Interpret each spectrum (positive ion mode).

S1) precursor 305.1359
{69.034, 1} (C4H5O+), {81.070, 1} (C6H9+), {85.065, 1} (C5H9O+), {93.070, 1}, {95.049, 1} (C6H7O+), {95.085, 1} (C7H11+), {97.065, 1}, {99.044, 2} (C5H7O2+), {107.086, 1} (C8H11+), {109.065, 1} (C7H9O+), {109.101, 1}, {111.080, 1} (C7H11O+), {113.060, 24} (C6H9O2+), {114.063, 2}, {121.065, 1}, {123.081, 1} (C8H11O+), {125.096, 1}, {135.080, 2} (C9H11O+), {137.060, 1} (C8H9O2+), {137.096, 1}, {144.044, 1}, {145.101, 1}, {149.096, 1} (C10H13O+), {151.075, 1}, {161.096, 1}, {263.126, 1}, {287.164, 2}, {305.135, 100} (C15H22NaO5+ precursor)
Result: C15H22NaO5+; most likely C15H22O5 as [M+Na]+. No structure assigned. Retention time: 227 s.

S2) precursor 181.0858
{56.965, 5}, {65.039, 4}, {69.034, 4}, {71.049, 5} (C4H7O+), {79.054, 4}, {85.028, 5}, {93.070, 12}, {95.049, 10}, {97.065, 5}, {99.044, 53} (C5H7O2+), {107.049, 7}, {107.085, 14} (C8H11+), {111.044, 6}, {117.070, 4}, {121.065, 23} (C8H9O+), {121.101, 11}, {123.044, 4} (C7H7O2+), {125.060, 5}, {135.080, 100} (C9H11O+), {135.116, 5}, {136.084, 6}, {139.075, 5}, {149.060, 4}, {163.075, 60} (C10H11O2+), {163.111, 6}, {164.079, 4}, {171.065, 14}, {181.085, 69} (C10H13O3+ precursor)
Result: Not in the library, but it fragments like Phloroglucinol (Oc1cc(O)cc(O)c1) offset by +54.0470 = +C4H6. Likely C10H12O3, observed as [M+H]+. The scaffold is a hypothesis. Retention time: 252 s.

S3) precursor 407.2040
{59.049, 1} (C3H7O+), {71.049, 1} (C4H7O+), {81.070, 1} (C6H9+), {83.049, 2} (C5H7O+), {85.065, 1} (C5H9O+), {93.070, 1} (C7H9+), {95.049, 2} (C6H7O+), {95.085, 2} (C7H11+), {99.044, 3} (C5H7O2+), {107.086, 2} (C8H11+), {109.065, 3} (C7H9O+), {111.080, 1} (C7H11O+), {123.042, 1} (C5H8NaO2+), {123.080, 2} (C8H11O+), {125.096, 3} (C8H13O+), {127.075, 1} (C7H11O2+), {135.080, 2} (C9H11O+), {149.096, 2} (C10H13O+), {153.091, 1} (C9H13O2+), {161.096, 2} (C11H13O+), {165.091, 2} (C10H13O2+), {167.069, 2} (C9H11O3+), {181.049, 2} (C9H9O4+), {251.125, 10} (C12H20NaO4+), {293.135, 2} (C14H22NaO5+), {389.194, 6} (C20H30NaO6+), {389.233, 1}, {407.203, 100} (C20H32NaO7+ precursor)
Result: C20H32NaO7+; most likely C20H32O7 as [M+Na]+. No structure assigned. Retention time: 252 s.

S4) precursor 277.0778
{55.055, 3} (C4H7+), {67.054, 2}, {69.070, 2}, {81.070, 3}, {83.085, 4}, {93.070, 3}, {95.085, 3}, {97.101, 9}, {107.086, 5}, {121.101, 3}, {125.015, 2}, {125.096, 10}, {135.080, 2}, {149.096, 2}, {165.070, 72} (C13H9+), {166.073, 6}, {189.112, 3}, {199.031, 10} (C13H8Cl+), {227.059, 3}, {236.099, 39}, {241.101, 14} (C19H13+), {242.109, 18} (C19H14+•), {245.070, 10}, {245.104, 3}, {257.114, 3}, {259.169, 3}, {263.080, 6}, {277.078, 100} (C19H14Cl+ precursor)
Result: The ion is C19H14Cl+. Retention time: 289 s.

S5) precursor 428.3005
{55.055, 14} (C4H7+), {59.049, 25} (C3H7O+), {71.049, 24} (C4H7O+), {81.070, 20} (C6H9+), {83.085, 15} (C6H11+), {85.065, 15} (C5H9O+), {93.070, 25} (C7H9+), {95.085, 22} (C7H11+), {97.065, 19} (C6H9O+), {97.101, 30} (C7H13+), {99.044, 49} (C5H7O2+), {107.085, 29} (C8H11+), {109.065, 21} (C7H9O+), {109.101, 17} (C8H13+), {111.080, 14} (C7H11O+), {121.101, 15} (C9H13+), {123.080, 14} (C8H11O+), {125.096, 57} (C8H13O+), {127.112, 15} (C8H15O+), {143.107, 34} (C8H15O2+), {163.112, 20} (C11H15O+), {165.127, 16} (C11H17O+), {183.138, 39} (C11H19O2+), {189.112, 17} (C9H17O4+), {205.122, 54} (C13H17O2+), {223.133, 100} (C13H19O3+), {375.253, 41} (C23H35O4+), {393.264, 79} (C23H37O5+)
Result: Best ion formula, uncertain: C23H42NO6+. Retention time: 323 s.

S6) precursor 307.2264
{69.070, 23} (C5H9+), {73.065, 22} (C4H9O+), {81.070, 26} (C6H9+), {83.085, 39} (C6H11+), {93.070, 65} (C7H9+), {95.085, 32} (C7H11+), {97.065, 27} (C6H9O+), {107.085, 47} (C8H11+), {109.065, 23} (C7H9O+), {109.101, 26} (C8H13+), {119.085, 27} (C9H11+), {121.101, 27} (C9H13+), {123.080, 23} (C8H11O+), {127.112, 71} (C8H15O+), {133.101, 24} (C10H13+), {135.080, 73} (C9H11O+), {147.117, 74} (C11H15+), {149.096, 26} (C10H13O+), {153.091, 100} (C9H13O2+), {161.132, 24} (C12H17+), {167.107, 26} (C10H15O2+), {189.127, 42} (C13H17O+), {191.107, 34} (C12H15O2+), {207.138, 49} (C13H19O2+), {271.206, 24} (C19H27O+), {289.180, 64}, {289.216, 85} (C19H29O2+), {307.227, 46} (C19H31O3+ precursor)
Result: The ion is C19H31O3+. Retention time: 329 s.

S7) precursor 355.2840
{55.055, 22} (C4H7+), {57.070, 23} (C4H9+), {67.054, 55} (C5H7+), {69.070, 43} (C5H9+), {71.086, 20} (C5H11+), {81.070, 95} (C6H9+), {83.085, 50} (C6H11+), {93.070, 30} (C7H9+), {95.085, 100} (C7H11+), {97.101, 36} (C7H13+), {107.085, 30} (C8H11+), {109.101, 68} (C8H13+), {121.101, 46} (C9H13+), {123.117, 39} (C9H15+), {133.101, 27} (C10H13+), {135.117, 27} (C10H15+), {137.133, 20} (C10H17+), {147.117, 25} (C11H15+), {149.132, 25} (C11H17+), {161.132, 30} (C12H17+), {163.148, 23} (C12H19+), {175.148, 20} (C13H19+), {187.112, 29} (C13H15O+), {245.226, 81} (C18H29+), {263.237, 87} (C18H31O+), {315.195, 49}, {337.274, 56} (C21H37O3+), {355.286, 25} (C21H39O4+ precursor)
Result: The ion is C21H39O4+. Possibly formed in the source. Retention time: 377 s.

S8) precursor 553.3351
{57.070, 6} (C4H9+), {59.049, 1} (C3H7O+), {69.070, 1} (C5H9+), {71.086, 6} (C5H11+), {73.065, 1} (C4H9O+), {81.070, 1} (C6H9+), {83.086, 1} (C6H11+), {85.101, 4} (C6H13+), {87.044, 1} (C4H7O2+), {89.060, 16} (C4H9O2+), {95.086, 1} (C7H11+), {97.101, 1} (C7H13+), {99.117, 1} (C7H15+), {107.085, 1} (C8H11+), {109.101, 1} (C8H13+), {111.044, 1} (C6H7O2+), {117.091, 1} (C6H13O2+), {125.096, 1} (C8H13O+), {129.055, 1} (C6H9O3+), {130.086, 1}, {133.086, 10} (C6H13O3+), {177.112, 3} (C8H17O4+), {241.104, 1} (C10H18NaO5+), {295.152, 1} (C14H24NaO5+), {313.238, 1} (C18H33O4+), {371.229, 1}, {441.209, 5} (C20H34NaO9+), {553.335, 100} (C28H50NaO9+ precursor)
Result: C28H50NaO9+; most likely C28H50O9 as [M+Na]+. No structure assigned. This ion alone may not settle the call. Retention time: 454 s.

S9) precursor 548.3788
{55.055, 11} (C4H7+), {57.070, 12} (C4H9+), {71.085, 10} (C5H11+), {73.065, 7} (C4H9O+), {81.070, 9} (C6H9+), {83.086, 5} (C6H11+), {89.060, 6} (C4H9O2+), {93.070, 7} (C7H9+), {95.049, 5} (C6H7O+), {95.085, 8} (C7H11+), {97.101, 6} (C7H13+), {101.060, 23} (C5H9O2+), {107.086, 6} (C8H11+), {109.101, 9} (C8H13+), {111.044, 32} (C6H7O2+), {119.085, 8} (C9H11+), {125.096, 10} (C8H13O+), {129.055, 42} (C6H9O3+), {147.065, 24} (C6H11O4+), {183.101, 9} (C10H15O3+), {201.112, 66} (C10H17O4+), {245.138, 5} (C12H21O5+), {273.169, 80} (C14H25O5+), {274.174, 6}, {313.237, 100} (C18H33O4+), {314.240, 11}, {401.216, 42}, {513.341, 9} (C28H49O8+)
Result: C28H54NO9+; most likely C28H50O9 as [M+NH4]+. No structure assigned. Retention time: 455 s.

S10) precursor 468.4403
{57.070, 8} (C4H9+), {62.060, 14} (C2H8NO+), {67.054, 4} (C5H7+), {69.070, 4} (C5H9+), {71.086, 6} (C5H11+), {81.070, 9} (C6H9+), {83.085, 5} (C6H11+), {84.081, 3} (C5H10N+), {85.065, 7} (C5H9O+), {89.060, 9}, {95.085, 8} (C7H11+), {97.101, 4} (C7H13+), {102.091, 14} (C5H12NO+), {107.085, 4} (C8H11+), {109.101, 8} (C8H13+), {111.080, 3} (C7H11O+), {121.101, 4} (C9H13+), {123.117, 6} (C9H15+), {133.086, 5}, {137.132, 3} (C10H17+), {311.294, 37} (C20H39O2+), {312.298, 5}, {328.320, 9} (C20H42NO2+), {368.352, 59} (C23H46NO2+), {369.355, 10}, {427.203, 4}, {451.314, 3}, {468.440, 100} (C29H58NO3+ precursor)
Result: C29H58NO3+; most likely C29H57NO3 as [M+H]+. No structure assigned. Retention time: 473 s.
Possible structures for C29H57NO3 [M+H]+ (probability): CCCCCCCCCCCCCCCCCC(=O)OCCN1C(C)(C)CC(O)CC1(C)C, p=49% | not listed, p=51%

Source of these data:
Source given for the study: built environment
Instrument: Q Exactive
Surface location: door_handle_labOrOffice
Method: C18 positive ESI Q Exactive Plus
Extract: 50% ethanol
Material: metal surface swab
Setting: office building
Dataset: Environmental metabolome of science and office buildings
Keywords: built environment
Accession: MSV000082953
